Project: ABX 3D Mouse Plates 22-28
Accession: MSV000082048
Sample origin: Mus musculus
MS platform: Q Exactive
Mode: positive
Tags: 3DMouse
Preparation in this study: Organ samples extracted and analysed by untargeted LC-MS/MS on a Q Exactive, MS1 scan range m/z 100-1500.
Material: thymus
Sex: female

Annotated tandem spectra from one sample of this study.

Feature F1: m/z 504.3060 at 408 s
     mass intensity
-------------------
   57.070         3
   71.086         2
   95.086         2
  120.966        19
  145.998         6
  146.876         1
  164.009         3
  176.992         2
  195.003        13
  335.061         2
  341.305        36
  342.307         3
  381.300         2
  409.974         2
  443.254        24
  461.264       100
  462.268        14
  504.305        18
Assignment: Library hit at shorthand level: LPE 18:0 | C23H48NO7P | [M+Na]+. Class: lysophosphatidylethanolamine.
Assigned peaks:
m/z 145.998 C2H6NNaO3P+
m/z 164.009 C2H8NNaO4P+
m/z 176.992 C3H7NaO5P+
m/z 195.003 C3H9NaO6P+
m/z 341.305 C21H41O3+ (loss of C2H7NNaO4P)
m/z 443.254 C21H41NaO6P+ (loss of C2H7NO)
m/z 461.264 C21H43NaO7P+ (loss of C2H5N)
m/z 504.305 precursor

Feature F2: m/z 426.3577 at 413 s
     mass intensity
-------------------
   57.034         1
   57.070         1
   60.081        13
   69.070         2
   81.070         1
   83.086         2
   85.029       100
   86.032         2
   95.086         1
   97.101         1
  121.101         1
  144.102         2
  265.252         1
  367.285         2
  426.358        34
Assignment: Composition C25H48NO4+; not identified further. Likely class: Fatty Acyls. Estimated probability 1.00.
Assigned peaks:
m/z 60.081 C3H10N+
m/z 85.029 C4H5O2+
m/z 426.358 precursor

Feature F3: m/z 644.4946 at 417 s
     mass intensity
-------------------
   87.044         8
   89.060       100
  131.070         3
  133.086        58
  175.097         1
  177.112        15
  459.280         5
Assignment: Ion C32H70NO11+, likely [M+NH4]+ of C32H66O11; structure open. Likely class: Organooxygen compounds. Estimated probability 0.90.
Structure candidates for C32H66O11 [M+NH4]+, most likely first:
CCCCCCCCCCCCOCCOCCOCCOCCOCCOCCOCCOCCOCCOCCO 0.37
CC(C)CC(C)CC(CC(C)C)OCCOCCOCCOCCOCCOCCOCCOCCOCCOCCO 0.06
CCCCCCCCCCC(C)OCCOCCOCCOCCOCCOCCOCCOCCOCCOCCO (in silico) 0.04
something else 0.53
Assigned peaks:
m/z 87.044 C4H7O2+
m/z 89.060 C4H9O2+
m/z 133.086 C6H13O3+
m/z 177.112 C8H17O4+
m/z 459.280 C20H43O11+ (loss of C12H27N)

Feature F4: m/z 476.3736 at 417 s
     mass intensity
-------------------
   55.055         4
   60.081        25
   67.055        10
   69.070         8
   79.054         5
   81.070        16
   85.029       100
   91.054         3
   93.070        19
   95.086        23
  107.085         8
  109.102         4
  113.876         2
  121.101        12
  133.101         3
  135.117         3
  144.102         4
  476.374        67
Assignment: Composition C29H50NO4+; not identified further. Likely class: Fatty Acyls. Estimated probability 1.00.
Assigned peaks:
m/z 60.081 C3H10N+
m/z 67.055 C5H7+
m/z 69.070 C5H9+
m/z 79.054 C6H7+
m/z 81.070 C6H9+
m/z 85.029 C4H5O2+
m/z 93.070 C7H9+
m/z 95.086 C7H11+
m/z 107.085 C8H11+
m/z 109.102 C8H13+
m/z 121.101 C9H13+
m/z 476.374 precursor

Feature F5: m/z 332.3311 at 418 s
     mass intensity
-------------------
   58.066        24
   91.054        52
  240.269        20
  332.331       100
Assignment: Benzyl-dimethyl-tetradecylammonium, CCCCCCCCCCCCCC[N+](C)(C)Cc1ccccc1 or a close isomer (C23H42N, [M]+). Likely class: Benzene and substituted derivatives. Estimated probability 0.97.
Structure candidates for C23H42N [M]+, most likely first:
Benzyl-dimethyl-tetradecylammonium, CCCCCCCCCCCCCC[N+](C)(C)Cc1ccccc1 0.97
something else 0.03
Assigned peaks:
m/z 58.066 C3H8N+
m/z 91.054 C7H7+
m/z 240.269 C16H34N+ (loss of C7H8)
m/z 332.331 precursor

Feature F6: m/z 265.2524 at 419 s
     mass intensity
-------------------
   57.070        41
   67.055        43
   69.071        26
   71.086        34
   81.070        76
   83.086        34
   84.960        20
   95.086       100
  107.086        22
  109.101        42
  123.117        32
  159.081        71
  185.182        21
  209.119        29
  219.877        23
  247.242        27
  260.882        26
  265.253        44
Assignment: Composition C18H33O+; not identified further. Estimated probability 0.99.
Structure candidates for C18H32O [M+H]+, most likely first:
octadeca-7,9,12-trien-6-ol, CCCCCC=CCC=CC=CC(O)CCCCC 0.07
C#CC(O)C=CCCCCCCCCCCCCC (in silico) 0.05
13-[(1S)-cyclopent-2-en-1-yl]tridecanal, O=CCCCCCCCCCCCCC1C=CCC1 0.04
something else 0.84
Assigned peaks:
m/z 57.070 C4H9+
m/z 67.055 C5H7+ (loss of C13H26O)
m/z 69.071 C5H9+ (loss of C13H24O)
m/z 71.086 C5H11+ (loss of C13H22O)
m/z 81.070 C6H9+ (loss of C12H24O)
m/z 83.086 C6H11+ (loss of C12H22O)
m/z 95.086 C7H11+ (loss of C11H22O)
m/z 107.086 C8H11+ (loss of C10H22O)
m/z 109.101 C8H13+ (loss of C10H20O)
m/z 123.117 C9H15+ (loss of C9H18O)
m/z 247.242 C18H31+ (loss of H2O)
m/z 265.253 precursor

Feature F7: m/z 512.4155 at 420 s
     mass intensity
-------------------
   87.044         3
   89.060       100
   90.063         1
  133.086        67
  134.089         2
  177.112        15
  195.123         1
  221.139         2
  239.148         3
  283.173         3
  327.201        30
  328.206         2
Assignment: Ion C26H58NO8+, likely [M+NH4]+ of C26H54O8; structure open. Likely class: Organooxygen compounds. Estimated probability 0.96.
Structure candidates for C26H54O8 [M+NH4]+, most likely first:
Dodecylheptaglycol, CCCCCCCCCCCCOCCOCCOCCOCCOCCOCCOCCO 0.30
CCCCCCCCCCC(C)OCCOCCOCCOCCOCCOCCOCCO (in silico) 0.05
something else 0.65
Assigned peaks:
m/z 89.060 C4H9O2+
m/z 133.086 C6H13O3+
m/z 177.112 C8H17O4+
m/z 327.201 C14H31O8+ (loss of C12H27N)

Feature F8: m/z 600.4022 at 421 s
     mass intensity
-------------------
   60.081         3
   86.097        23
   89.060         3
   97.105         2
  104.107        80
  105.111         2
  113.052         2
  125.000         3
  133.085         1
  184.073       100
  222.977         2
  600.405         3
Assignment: [M+H]+ of LPC 24:4, C32H58NO7P (rule-based lipid annotation). The chain is known only by its carbons and double bonds.
Assigned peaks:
m/z 86.097 C5H12N+
m/z 104.107 C5H14NO+
m/z 184.073 C5H15NO4P+
m/z 600.405 precursor

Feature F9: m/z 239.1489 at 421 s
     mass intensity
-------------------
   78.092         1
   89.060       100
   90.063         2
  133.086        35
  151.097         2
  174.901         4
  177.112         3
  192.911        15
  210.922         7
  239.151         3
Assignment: Composition C10H23O6+; not identified further. Likely class: Organooxygen compounds. Possibly formed in the source. Estimated probability 1.00.
Assigned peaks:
m/z 89.060 C4H9O2+ (loss of C6H14O4)
m/z 133.086 C6H13O3+ (loss of C4H10O3)
m/z 239.151 precursor

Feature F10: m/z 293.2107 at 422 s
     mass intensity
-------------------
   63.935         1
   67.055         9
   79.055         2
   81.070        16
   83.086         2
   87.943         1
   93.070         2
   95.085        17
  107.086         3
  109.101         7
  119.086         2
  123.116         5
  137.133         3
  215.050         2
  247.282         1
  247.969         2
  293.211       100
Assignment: Composition C18H29O3+; not identified further. Possibly formed in the source. Estimated probability 0.97.
Assigned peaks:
m/z 67.055 C5H7+
m/z 79.055 C6H7+
m/z 81.070 C6H9+
m/z 83.086 C6H11+
m/z 93.070 C7H9+
m/z 95.085 C7H11+ (loss of C11H18O3)
m/z 107.086 C8H11+ (loss of C10H18O3)
m/z 109.101 C8H13+ (loss of C10H16O3)
m/z 119.086 C9H11+ (loss of C9H18O3)
m/z 123.116 C9H15+ (loss of C9H14O3)
m/z 137.133 C10H17+ (loss of C8H12O3)
m/z 293.211 precursor

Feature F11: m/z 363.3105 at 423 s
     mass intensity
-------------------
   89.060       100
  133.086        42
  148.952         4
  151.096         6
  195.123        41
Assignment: Ion C20H43O5+, likely [M+H]+ of C20H42O5; structure open. Likely class: Organooxygen compounds. Estimated probability 0.98.
Structure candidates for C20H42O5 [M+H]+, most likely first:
3,6,9,12-Tetraoxatetracosan-1-ol, CCCCCCCCCCCCOCCOCCOCCOCCO 0.30
2-[2-[2-(2-dodecan-2-yloxyethoxy)ethoxy]ethoxy]ethanol, CCCCCCCCCCC(C)OCCOCCOCCOCCO 0.08
something else 0.62
Assigned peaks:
m/z 151.096 C6H15O4+
m/z 195.123 C8H19O5+ (loss of C12H24)

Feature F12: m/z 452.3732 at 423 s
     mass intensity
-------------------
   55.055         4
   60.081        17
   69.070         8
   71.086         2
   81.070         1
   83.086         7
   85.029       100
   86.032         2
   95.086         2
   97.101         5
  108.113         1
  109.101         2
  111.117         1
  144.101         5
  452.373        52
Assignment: Composition C27H50NO4+; not identified further. Likely class: Fatty Acyls. Estimated probability 1.00.
Assigned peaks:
m/z 60.081 C3H10N+
m/z 69.070 C5H9+
m/z 83.086 C6H11+
m/z 85.029 C4H5O2+
m/z 97.101 C7H13+
m/z 144.101 C7H14NO2+
m/z 452.373 precursor

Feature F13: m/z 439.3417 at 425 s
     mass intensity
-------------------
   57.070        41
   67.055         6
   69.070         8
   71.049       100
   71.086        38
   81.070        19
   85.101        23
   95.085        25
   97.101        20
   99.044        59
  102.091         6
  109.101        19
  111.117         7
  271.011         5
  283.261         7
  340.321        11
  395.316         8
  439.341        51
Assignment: Composition C26H47O5+; not identified further. Estimated probability 0.97.
Assigned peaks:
m/z 57.070 C4H9+
m/z 67.055 C5H7+
m/z 69.070 C5H9+
m/z 71.049 C4H7O+
m/z 71.086 C5H11+
m/z 81.070 C6H9+
m/z 85.101 C6H13+
m/z 95.085 C7H11+
m/z 97.101 C7H13+
m/z 99.044 C5H7O2+
m/z 109.101 C8H13+
m/z 111.117 C8H15+
m/z 395.316 C24H43O4+ (loss of C2H4O)
m/z 439.341 precursor

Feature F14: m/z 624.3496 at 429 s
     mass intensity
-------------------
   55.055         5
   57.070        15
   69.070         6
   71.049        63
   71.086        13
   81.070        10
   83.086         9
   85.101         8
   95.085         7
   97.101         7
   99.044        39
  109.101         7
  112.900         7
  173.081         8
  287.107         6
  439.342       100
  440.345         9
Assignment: Composition C29H55NO11P+; not identified further. Likely class: Glycerophospholipids. Estimated probability 0.98.
Assigned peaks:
m/z 55.055 C4H7+
m/z 57.070 C4H9+
m/z 69.070 C5H9+
m/z 71.049 C4H7O+
m/z 71.086 C5H11+
m/z 81.070 C6H9+
m/z 83.086 C6H11+
m/z 85.101 C6H13+
m/z 95.085 C7H11+
m/z 97.101 C7H13+
m/z 99.044 C5H7O2+
m/z 109.101 C8H13+
m/z 173.081 C8H13O4+
m/z 287.107 C20H15O2+
m/z 439.342 C26H47O5+ (loss of C3H8NO6P)

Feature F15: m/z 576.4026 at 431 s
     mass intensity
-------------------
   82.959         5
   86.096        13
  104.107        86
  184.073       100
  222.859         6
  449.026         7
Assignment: LPC 22:2, C30H58NO7P, [M+H]+; lysophosphatidylcholine by its class-specific fragments.
Assigned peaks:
m/z 86.096 C5H12N+
m/z 104.107 C5H14NO+
m/z 184.073 C5H15NO4P+

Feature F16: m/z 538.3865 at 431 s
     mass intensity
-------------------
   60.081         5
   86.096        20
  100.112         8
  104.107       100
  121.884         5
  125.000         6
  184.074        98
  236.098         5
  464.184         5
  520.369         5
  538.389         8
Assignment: Lipid: LPC 19:0 (C27H56NO7P, [M+H]+). The spectrum gives chain length, not branching or attachment site.
Assigned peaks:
m/z 60.081 C3H10N+
m/z 86.096 C5H12N+
m/z 100.112 C6H14N+
m/z 104.107 C5H14NO+
m/z 125.000 C2H6O4P+
m/z 184.074 C5H15NO4P+
m/z 538.389 precursor

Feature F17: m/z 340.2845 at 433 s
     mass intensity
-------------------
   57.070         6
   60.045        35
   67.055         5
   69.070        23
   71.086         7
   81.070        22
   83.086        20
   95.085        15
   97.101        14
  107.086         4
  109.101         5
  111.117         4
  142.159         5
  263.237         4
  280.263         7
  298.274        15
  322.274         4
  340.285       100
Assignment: Composition C20H38NO3+; not identified further. Estimated probability 1.00.
Assigned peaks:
m/z 57.070 C4H9+
m/z 60.045 C2H6NO+
m/z 67.055 C5H7+
m/z 69.070 C5H9+
m/z 71.086 C5H11+
m/z 81.070 C6H9+
m/z 83.086 C6H11+
m/z 95.085 C7H11+
m/z 97.101 C7H13+
m/z 107.086 C8H11+
m/z 109.101 C8H13+
m/z 111.117 C8H15+
m/z 142.159 C9H20N+ (loss of C11H18O3)
m/z 263.237 C18H31O+ (loss of C2H7NO2)
m/z 280.263 C18H34NO+ (loss of C2H4O2)
m/z 298.274 C18H36NO2+ (loss of C2H2O)
m/z 322.274 C20H36NO2+ (loss of H2O)
m/z 340.285 precursor

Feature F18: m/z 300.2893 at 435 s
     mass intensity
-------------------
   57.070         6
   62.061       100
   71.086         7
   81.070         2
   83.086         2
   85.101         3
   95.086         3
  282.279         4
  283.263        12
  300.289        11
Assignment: Putatively Palmitoylethanolamide (C18H37NO2, [M+H]+): CCCCCCCCCCCCCCCC(=O)NCCO Shorthand NAE 16:0. Chain isomers are possible. (Organic acids and derivatives > Carboximidic acids and derivatives).
Assigned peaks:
m/z 57.070 C4H9+
m/z 62.061 C2H8NO+
m/z 71.086 C5H11+
m/z 81.070 C6H9+
m/z 83.086 C6H11+
m/z 85.101 C6H13+
m/z 95.086 C7H11+
m/z 282.279 C18H36NO+ (loss of H2O)
m/z 283.263 C18H35O2+ (loss of NH3)
m/z 300.289 precursor

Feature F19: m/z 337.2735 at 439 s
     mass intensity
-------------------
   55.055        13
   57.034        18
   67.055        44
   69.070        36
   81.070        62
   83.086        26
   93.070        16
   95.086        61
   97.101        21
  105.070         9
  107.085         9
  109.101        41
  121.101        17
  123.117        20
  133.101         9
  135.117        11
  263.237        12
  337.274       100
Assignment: Composition C21H37O3+; not identified further. Estimated probability 1.00.
Assigned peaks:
m/z 55.055 C4H7+
m/z 57.034 C3H5O+
m/z 67.055 C5H7+
m/z 69.070 C5H9+
m/z 81.070 C6H9+
m/z 83.086 C6H11+
m/z 93.070 C7H9+
m/z 95.086 C7H11+
m/z 97.101 C7H13+
m/z 105.070 C8H9+
m/z 107.085 C8H11+
m/z 109.101 C8H13+
m/z 121.101 C9H13+
m/z 123.117 C9H15+
m/z 133.101 C10H13+
m/z 135.117 C10H15+
m/z 263.237 C18H31O+ (loss of C3H6O2)
m/z 337.274 precursor

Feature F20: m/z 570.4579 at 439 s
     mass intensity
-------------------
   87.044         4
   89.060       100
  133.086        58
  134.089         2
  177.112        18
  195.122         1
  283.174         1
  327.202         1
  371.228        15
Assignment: Ion C29H64NO9+, likely [M+NH4]+ of C29H60O9; structure open. Likely class: Organooxygen compounds. Estimated probability 0.96.
Structure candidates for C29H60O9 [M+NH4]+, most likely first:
CCCCCCCCCCCC(C)OCCOCCOCCOCCOCCOCCOCCOCCO 0.26
CCCCCCCCCCCCCOCCOCCOCCOCCOCCOCCOCCOCCO 0.14
CCCCCCCCCCC(CC)OCCOCCOCCOCCOCCOCCOCCOCCO (in silico) 0.04
CCCCCCC(CCCCCC)OCCOCCOCCOCCOCCOCCOCCOCCO (in silico) 0.03
something else 0.53
Assigned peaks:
m/z 89.060 C4H9O2+
m/z 133.086 C6H13O3+
m/z 177.112 C8H17O4+
m/z 371.228 C16H35O9+ (loss of C13H29N)

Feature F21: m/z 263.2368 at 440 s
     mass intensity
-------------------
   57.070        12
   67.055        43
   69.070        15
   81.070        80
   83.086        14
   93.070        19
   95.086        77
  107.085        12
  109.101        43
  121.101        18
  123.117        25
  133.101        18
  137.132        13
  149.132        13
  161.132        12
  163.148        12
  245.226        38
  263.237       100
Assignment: Composition C18H31O+; not identified further. Likely class: Fatty Acyls. Estimated probability 1.00.
Assigned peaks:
m/z 57.070 C4H9+
m/z 67.055 C5H7+ (loss of C13H24O)
m/z 69.070 C5H9+ (loss of C13H22O)
m/z 81.070 C6H9+ (loss of C12H22O)
m/z 83.086 C6H11+ (loss of C12H20O)
m/z 93.070 C7H9+ (loss of C11H22O)
m/z 95.086 C7H11+ (loss of C11H20O)
m/z 107.085 C8H11+ (loss of C10H20O)
m/z 109.101 C8H13+ (loss of C10H18O)
m/z 121.101 C9H13+ (loss of C9H18O)
m/z 123.117 C9H15+ (loss of C9H16O)
m/z 133.101 C10H13+ (loss of C8H18O)
m/z 137.132 C10H17+ (loss of C8H14O)
m/z 149.132 C11H17+ (loss of C7H14O)
m/z 161.132 C12H17+ (loss of C6H14O)
m/z 163.148 C12H19+ (loss of C6H12O)
m/z 245.226 C18H29+ (loss of H2O)
m/z 263.237 precursor

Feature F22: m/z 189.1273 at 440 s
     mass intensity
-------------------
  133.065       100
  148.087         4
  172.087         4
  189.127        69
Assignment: Composition C13H17O+; not identified further. Estimated probability 0.99.
Assigned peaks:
m/z 133.065 C9H9O+ (loss of C4H8)
m/z 189.127 precursor

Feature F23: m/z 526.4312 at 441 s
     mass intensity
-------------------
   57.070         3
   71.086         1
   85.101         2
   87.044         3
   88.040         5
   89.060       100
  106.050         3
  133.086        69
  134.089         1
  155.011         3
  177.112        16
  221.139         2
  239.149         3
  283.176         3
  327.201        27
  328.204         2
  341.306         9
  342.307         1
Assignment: Ion C27H60NO8+, likely [M+NH4]+ of C27H56O8; structure open. Likely class: Organooxygen compounds. Estimated probability 0.98.
Structure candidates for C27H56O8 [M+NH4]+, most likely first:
CCCCCCCCCCCCCOCCOCCOCCOCCOCCOCCOCCO 0.19
CCCCCCCCCCCC(C)OCCOCCOCCOCCOCCOCCOCCO (in silico) 0.10
something else 0.71
Assigned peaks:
m/z 327.201 C14H31O8+ (loss of C13H29N)

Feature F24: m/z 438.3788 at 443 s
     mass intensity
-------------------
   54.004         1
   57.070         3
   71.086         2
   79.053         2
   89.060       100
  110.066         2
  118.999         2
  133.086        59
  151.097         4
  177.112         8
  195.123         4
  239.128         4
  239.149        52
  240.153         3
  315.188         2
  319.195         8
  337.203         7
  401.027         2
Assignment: Ion C23H52NO6+, likely [M+NH4]+ of C23H48O6; structure open. Likely class: Organooxygen compounds. Estimated probability 0.97.
Structure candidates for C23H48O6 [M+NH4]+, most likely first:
2-[2-[2-[2-(2-tridecoxyethoxy)ethoxy]ethoxy]ethoxy]ethanol, CCCCCCCCCCCCCOCCOCCOCCOCCOCCO 0.14
CCCCCCCCCCCC(C)OCCOCCOCCOCCOCCO (in silico) 0.09
CCCCCCCC(CCCCC)OCCOCCOCCOCCOCCO 0.03
something else 0.74
Assigned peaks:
m/z 195.123 C8H19O5+
m/z 239.149 C10H23O6+ (loss of C13H29N)

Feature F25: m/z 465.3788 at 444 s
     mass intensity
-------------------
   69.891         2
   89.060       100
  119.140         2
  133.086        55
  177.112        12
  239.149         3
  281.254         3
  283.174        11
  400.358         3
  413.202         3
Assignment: Ion C25H53O7+, likely [M+H]+ of C25H52O7; structure open. Likely class: Organooxygen compounds. Estimated probability 0.99.
Structure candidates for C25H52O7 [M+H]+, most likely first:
CCCCCCCCCCCCCOCCOCCOCCOCCOCCOCCO 0.18
CCCCCCCCCCCC(C)OCCOCCOCCOCCOCCOCCO (in silico) 0.09
something else 0.73

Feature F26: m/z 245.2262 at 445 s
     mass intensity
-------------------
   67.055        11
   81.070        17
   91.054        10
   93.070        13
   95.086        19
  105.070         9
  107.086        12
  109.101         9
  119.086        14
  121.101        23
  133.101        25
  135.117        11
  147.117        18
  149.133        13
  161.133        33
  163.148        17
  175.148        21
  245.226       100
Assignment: Composition C18H29+; not identified further. Estimated probability 1.00.
Assigned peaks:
m/z 67.055 C5H7+ (loss of C13H22)
m/z 81.070 C6H9+ (loss of C12H20)
m/z 91.054 C7H7+ (loss of C11H22)
m/z 93.070 C7H9+ (loss of C11H20)
m/z 95.086 C7H11+ (loss of C11H18)
m/z 105.070 C8H9+ (loss of C10H20)
m/z 107.086 C8H11+ (loss of C10H18)
m/z 109.101 C8H13+ (loss of C10H16)
m/z 119.086 C9H11+ (loss of C9H18)
m/z 121.101 C9H13+ (loss of C9H16)
m/z 133.101 C10H13+ (loss of C8H16)
m/z 135.117 C10H15+ (loss of C8H14)
m/z 147.117 C11H15+ (loss of C7H14)
m/z 149.133 C11H17+ (loss of C7H12)
m/z 161.133 C12H17+ (loss of C6H12)
m/z 163.148 C12H19+ (loss of C6H10)
m/z 175.148 C13H19+ (loss of C5H10)
m/z 245.226 precursor

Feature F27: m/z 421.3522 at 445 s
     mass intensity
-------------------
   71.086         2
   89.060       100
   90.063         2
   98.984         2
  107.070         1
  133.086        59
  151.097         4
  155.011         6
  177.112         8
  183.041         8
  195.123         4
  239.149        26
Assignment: Ion C23H49O6+, likely [M+H]+ of C23H48O6; structure open. Likely class: Organooxygen compounds. Estimated probability 0.95.
Structure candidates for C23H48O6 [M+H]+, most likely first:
2-[2-[2-[2-(2-tridecoxyethoxy)ethoxy]ethoxy]ethoxy]ethanol, CCCCCCCCCCCCCOCCOCCOCCOCCOCCO 0.12
CCCCCCCCCCCC(C)OCCOCCOCCOCCOCCO (in silico) 0.03
something else 0.85
Assigned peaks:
m/z 151.097 C6H15O4+
m/z 195.123 C8H19O5+
m/z 239.149 C10H23O6+ (loss of C13H26)

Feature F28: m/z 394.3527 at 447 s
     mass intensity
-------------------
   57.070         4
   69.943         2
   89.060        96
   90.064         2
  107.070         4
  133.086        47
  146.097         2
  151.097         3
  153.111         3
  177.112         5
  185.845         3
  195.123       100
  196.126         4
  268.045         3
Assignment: Ion C21H48NO5+, likely [M+NH4]+ of C21H44O5; structure open. Likely class: Organooxygen compounds. Estimated probability 0.98.
Structure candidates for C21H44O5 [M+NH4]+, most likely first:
2-[2-[2-(2-tridecoxyethoxy)ethoxy]ethoxy]ethanol, CCCCCCCCCCCCCOCCOCCOCCOCCO 0.13
2-[2-[2-(2-tridecan-7-yloxyethoxy)ethoxy]ethoxy]ethanol, CCCCCCC(CCCCCC)OCCOCCOCCOCCO 0.06
CCCCCCCCCCCC(C)OCCOCCOCCOCCO (in silico) 0.04
something else 0.77
Assigned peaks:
m/z 107.070 C4H11O3+
m/z 195.123 C8H19O5+ (loss of C13H29N)

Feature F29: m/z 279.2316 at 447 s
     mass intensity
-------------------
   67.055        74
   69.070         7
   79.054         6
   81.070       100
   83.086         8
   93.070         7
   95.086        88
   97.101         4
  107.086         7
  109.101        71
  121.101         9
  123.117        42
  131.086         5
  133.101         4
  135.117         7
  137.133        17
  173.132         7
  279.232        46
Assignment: Composition C18H31O2+; not identified further. Likely class: Fatty Acyls. Estimated probability 1.00.
Assigned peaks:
m/z 67.055 C5H7+
m/z 69.070 C5H9+
m/z 79.054 C6H7+
m/z 81.070 C6H9+ (loss of C12H22O2)
m/z 83.086 C6H11+ (loss of C12H20O2)
m/z 93.070 C7H9+ (loss of C11H22O2)
m/z 95.086 C7H11+ (loss of C11H20O2)
m/z 97.101 C7H13+ (loss of C11H18O2)
m/z 107.086 C8H11+ (loss of C10H20O2)
m/z 109.101 C8H13+ (loss of C10H18O2)
m/z 121.101 C9H13+ (loss of C9H18O2)
m/z 123.117 C9H15+ (loss of C9H16O2)
m/z 131.086 C10H11+ (loss of C8H20O2)
m/z 133.101 C10H13+ (loss of C8H18O2)
m/z 135.117 C10H15+ (loss of C8H16O2)
m/z 137.133 C10H17+ (loss of C8H14O2)
m/z 279.232 precursor
